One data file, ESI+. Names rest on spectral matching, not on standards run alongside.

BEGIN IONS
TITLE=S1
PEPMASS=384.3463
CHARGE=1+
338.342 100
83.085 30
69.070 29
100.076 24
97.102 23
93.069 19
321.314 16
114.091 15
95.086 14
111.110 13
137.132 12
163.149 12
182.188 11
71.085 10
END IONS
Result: Likely formula C23H45NO3 ([M+H]+, ion C23H46NO3+). tR 104.7 min.
Possible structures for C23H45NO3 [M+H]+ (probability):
- 23-amino-23-oxotricosanoic acid, NC(=O)CCCCCCCCCCCCCCCCCCCCCC(=O)O (0.15)
- none of these (0.85)
Peak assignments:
- 69.070: C5H9+
- 71.085: C5H11+
- 83.085: C6H11+
- 95.086: C7H11+
- 97.102: C7H13+
- 100.076: C5H10NO+
- 114.091: C6H12NO+
- 137.132: C10H17+
- 163.149: C12H19+
- 321.314: C22H41O+
- 338.342: C22H44NO+

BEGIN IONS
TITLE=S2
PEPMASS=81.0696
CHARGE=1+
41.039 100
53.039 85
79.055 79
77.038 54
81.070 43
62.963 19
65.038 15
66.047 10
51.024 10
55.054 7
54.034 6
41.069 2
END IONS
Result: Tentative composition C6H9+. tR 104.9 min.
Peak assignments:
- 41.039: C3H5+
- 51.024: C4H3+
- 53.039: C4H5+
- 55.054: C4H7+
- 65.038: C5H5+
- 81.070: precursor

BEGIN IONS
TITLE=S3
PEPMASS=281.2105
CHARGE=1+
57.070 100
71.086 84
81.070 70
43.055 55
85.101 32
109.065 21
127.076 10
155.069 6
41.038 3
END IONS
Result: Ion formula C17H29O3+; adduct and structure open. tR 104.8 min.
Peak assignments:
- 43.055: C3H7+
- 57.070: C4H9+
- 71.086: C5H11+
- 81.070: C6H9+
- 85.101: C6H13+
- 109.065: C7H9O+
- 127.076: C7H11O2+

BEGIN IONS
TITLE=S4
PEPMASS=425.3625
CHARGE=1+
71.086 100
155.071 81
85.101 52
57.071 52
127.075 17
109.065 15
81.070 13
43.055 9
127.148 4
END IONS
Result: Putatively DINCH (C26H48O4, [M+H]+): C(CCCOC(=O)C1CCCCC1C(=O)OCCCCCCC(C)C)CCC(C)C. tR 104.9 min.
Peak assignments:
- 57.071: C4H9+ (piece *CC(C)C)
- 71.086: C5H11+ (piece *CCC(C)C)
- 81.070: C6H9+
- 85.101: C6H13+ (piece *CCCC(C)C)
- 109.065: C7H9O+
- 127.075: C7H11O2+
- 127.148: C9H19+ (piece *CCCCCCC(C)C)
- 155.071: C8H11O3+

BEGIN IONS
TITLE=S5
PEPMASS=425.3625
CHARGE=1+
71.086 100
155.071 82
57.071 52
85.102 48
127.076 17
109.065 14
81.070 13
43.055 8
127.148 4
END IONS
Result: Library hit: DINCH; C26H48O4; [M+H]+; CC(C)CCCCCCOC(=O)C1CCCCC1C(=O)OCCCCCCC(C)C. tR 104.9 min.
Peak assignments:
- 57.071: C4H9+ (piece *CC(C)C)
- 71.086: C5H11+ (piece *CCC(C)C)
- 81.070: C6H9+
- 85.102: C6H13+ (piece *CCCC(C)C)
- 109.065: C7H9O+
- 127.076: C7H11O2+
- 127.148: C9H19+ (piece *CCCCCCC(C)C)
- 155.071: C8H11O3+

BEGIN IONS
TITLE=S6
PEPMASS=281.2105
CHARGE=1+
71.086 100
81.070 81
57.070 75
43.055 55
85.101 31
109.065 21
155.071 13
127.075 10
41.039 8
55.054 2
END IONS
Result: Ion formula C17H29O3+; adduct and structure open. tR 104.8 min.
Peak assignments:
- 41.039: C3H5+
- 43.055: C3H7+
- 57.070: C4H9+
- 71.086: C5H11+
- 81.070: C6H9+
- 85.101: C6H13+
- 109.065: C7H9O+
- 127.075: C7H11O2+
- 155.071: C8H11O3+

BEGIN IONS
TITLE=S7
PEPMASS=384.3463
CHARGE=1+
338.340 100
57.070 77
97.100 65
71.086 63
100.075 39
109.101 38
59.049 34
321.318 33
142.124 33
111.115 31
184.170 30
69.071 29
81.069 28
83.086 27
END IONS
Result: Likely formula C23H45NO3 ([M+H]+, ion C23H46NO3+). tR 104.7 min.
Peak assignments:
- 57.070: C4H9+
- 59.049: C3H7O+
- 71.086: C5H11+
- 81.069: C6H9+
- 83.086: C6H11+
- 97.100: C7H13+
- 100.075: C5H10NO+
- 109.101: C8H13+
- 184.170: C11H22NO+
- 338.340: C22H44NO+

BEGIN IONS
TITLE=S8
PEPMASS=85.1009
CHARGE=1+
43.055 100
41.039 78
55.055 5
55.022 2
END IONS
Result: Ion formula C6H13+; adduct and structure open. tR 104.9 min.
Peak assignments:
- 41.039: C3H5+
- 43.055: C3H7+
- 55.055: C4H7+

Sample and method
Species: Homo sapiens
Mass spectrometer: 6545 Q-TOF LC/MS
Sample: a blank or control run
Study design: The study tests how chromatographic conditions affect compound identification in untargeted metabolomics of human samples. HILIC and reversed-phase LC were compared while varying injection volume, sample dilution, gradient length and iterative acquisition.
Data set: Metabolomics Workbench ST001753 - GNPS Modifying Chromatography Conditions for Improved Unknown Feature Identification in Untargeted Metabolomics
